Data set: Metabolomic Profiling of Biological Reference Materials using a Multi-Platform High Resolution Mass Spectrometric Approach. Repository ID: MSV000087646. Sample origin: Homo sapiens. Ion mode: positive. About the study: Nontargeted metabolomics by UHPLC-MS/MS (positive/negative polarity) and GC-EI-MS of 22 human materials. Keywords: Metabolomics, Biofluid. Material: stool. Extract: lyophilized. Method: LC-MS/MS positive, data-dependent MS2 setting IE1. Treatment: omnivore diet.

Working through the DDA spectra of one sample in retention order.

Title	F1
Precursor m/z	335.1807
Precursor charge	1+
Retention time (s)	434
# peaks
(281.1494 100) (C14H21N2O4+ (3 H2O lost))
(200.1284 26) (C10H18NO3+)
(212.1028 26)
(317.1718 19)
(86.0963 14) (C5H12N+)
(299.1591 14) (C14H23N2O5+ (2 H2O lost))
(164.1071 14) (C10H14NO+)
(203.1387 11) (C9H19N2O3+)
(192.0659 8)
(218.1387 8) (C10H20NO4+)
(253.1543 7) (C13H21N2O3+ (CH6O4 lost))
(229.1306 6)
(209.0443 5)
(213.1228 5) (C10H17N2O3+)
(204.0862 5) (C8H14NO5+)
(166.1223 5) (C10H16NO+)
(168.0652 4)
(302.6855 4)
(135.9783 3)
ID: Ion C14H27N2O7+, likely [M+H]+ of C14H26N2O7; structure open.

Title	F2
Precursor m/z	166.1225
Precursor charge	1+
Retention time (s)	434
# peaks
(166.1226 100) (C10H16NO+ precursor)
(122.0965 7) (C8H12N+ (C2H4O lost))
(110.0349 4)
(120.0804 3) (C8H10N+ (C2H6O lost))
(124.0870 2)
(124.0394 2)
(138.0548 2)
(142.9667 1)
(81.0336 1) (C5H5O+ (C5H11N lost))
(128.0457 1)
(138.0910 1) (C8H12NO+ (C2H4 lost))
(148.1117 1) (C10H14N+ (H2O lost))
(142.9775 1)
(122.9116 1)
(118.1430 1)
(50.9742 1)
(68.9667 1)
ID: The ion is C10H16NO+.

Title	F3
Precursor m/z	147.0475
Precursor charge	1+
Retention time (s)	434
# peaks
(119.0525 100) (C5H11OS+ (CO lost))
(55.0546 24) (C4H7+ (C2H4O2S lost))
(147.0473 22) (C6H11O2S+ precursor)
(65.0058 7) (CH5OS+ (C5H6O lost))
(128.9508 3)
(91.0213 2)
ID: The ion is C6H11O2S+.

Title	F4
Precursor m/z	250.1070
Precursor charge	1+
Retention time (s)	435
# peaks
(250.1074 100) (C13H16NO4+ precursor)
(190.0865 32) (C11H12NO2+ (C2H4O2 lost))
(150.0913 3) (C9H12NO+)
(232.0965 3) (C13H14NO3+ (H2O lost))
(111.0442 2) (C6H7O2+)
(160.0301 2)
(66.8939 1)
ID: Ion C13H16NO4+, likely [M+H]+ of C13H15NO4; structure open.
Ranked candidates for C13H15NO4 [M+H]+: 0.14 3-hydroxy-6-methoxy-3-(2-oxopropyl)-N-methyl-2-oxindole, COc1ccc2c(c1)N(C)C(=O)C2(O)CC(C)=O; 0.86 not listed

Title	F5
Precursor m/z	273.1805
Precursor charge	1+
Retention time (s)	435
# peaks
(273.1805 100) (C13H25N2O4+ precursor)
(203.1389 43) (C9H19N2O3+ (C4H6O lost))
(185.1284 28) (C9H17N2O2+ (C4H8O2 lost))
(130.0863 24) (C6H12NO2+)
(140.1070 23) (C8H14NO+)
(84.0807 15) (C5H10N+)
(139.1231 4)
(71.0493 3) (C4H7O+)
(168.1020 2) (C9H14NO2+)
(227.1757 2)
(237.1599 2) (C13H21N2O2+ (2 H2O lost))
(255.1716 2)
(200.1283 2) (C10H18NO3+ (C3H7NO lost))
(74.0602 1) (C3H8NO+)
(255.0854 1)
(168.0126 1)
(162.0436 1)
(240.8780 1)
ID: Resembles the [M+H]+ spectrum of Lys-C4:0 (CCCC(=O)NC(CCCCN)C(=O)O, m/z 217.1547); the precursor differs by +C3H4O. Formula C13H24N2O4, [M+H]+. The link is tentative.

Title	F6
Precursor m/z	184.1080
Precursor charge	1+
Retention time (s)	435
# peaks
(184.1087 100) (C8H14N3O2+ precursor)
(166.0975 58) (C8H12N3O+ (H2O lost))
(138.0549 8) (C7H8NO2+ (CH6N2 lost))
(124.0758 4) (C7H10NO+ (CH4N2O lost))
(98.0713 3) (C4H8N3+ (C4H6O2 lost))
(169.0728 3)
(138.0912 3)
(124.0394 2) (C6H6NO2+ (C2H8N2 lost))
(166.0503 2)
(141.9789 2)
(156.0660 1)
ID: Ion C8H14N3O2+, likely [M+H]+ of C8H13N3O2; structure open.

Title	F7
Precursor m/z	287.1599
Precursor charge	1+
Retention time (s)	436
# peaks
(142.0863 100) (C7H12NO2+)
(287.1602 61) (C13H23N2O5+ precursor)
(227.1387 15) (C11H19N2O3+ (C2H4O2 lost))
ID: Ion C13H23N2O5+, likely [M+H]+ of C13H22N2O5; structure open. Likely class: Carboxylic acids and derivatives.

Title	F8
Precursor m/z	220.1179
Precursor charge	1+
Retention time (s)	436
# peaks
(202.1074 100) (C9H16NO4+ (H2O lost))
(85.0648 69) (C5H9O+)
(90.0549 52) (C3H8NO2+)
(174.1122 45) (C8H16NO3+ (CH2O2 lost))
(220.1167 37) (C9H18NO5+ precursor)
(156.1013 32) (C8H14NO2+ (CH2O2 + H2O lost))
(184.0965 26) (C9H14NO3+ (2 H2O lost))
(84.0808 16) (C5H10N+)
(192.0653 14)
(112.0750 8) (C6H10NO+)
(129.8634 7)
(53.0302 6)
(82.9460 5)
ID: Ion C9H18NO5+, likely [M+H]+ of C9H17NO5; structure open. Likely class: Carboxylic acids and derivatives.
Ranked candidates for C9H17NO5 [M+H]+: 0.48 pantothenic acid, CC(C)(CO)C(O)C(=O)NCCC(=O)O; 0.12 2-[(2,4-dihydroxy-3,3-dimethylbutanoyl)amino]propanoic acid, CC(NC(=O)C(O)C(C)(C)CO)C(=O)O; 0.40 not listed
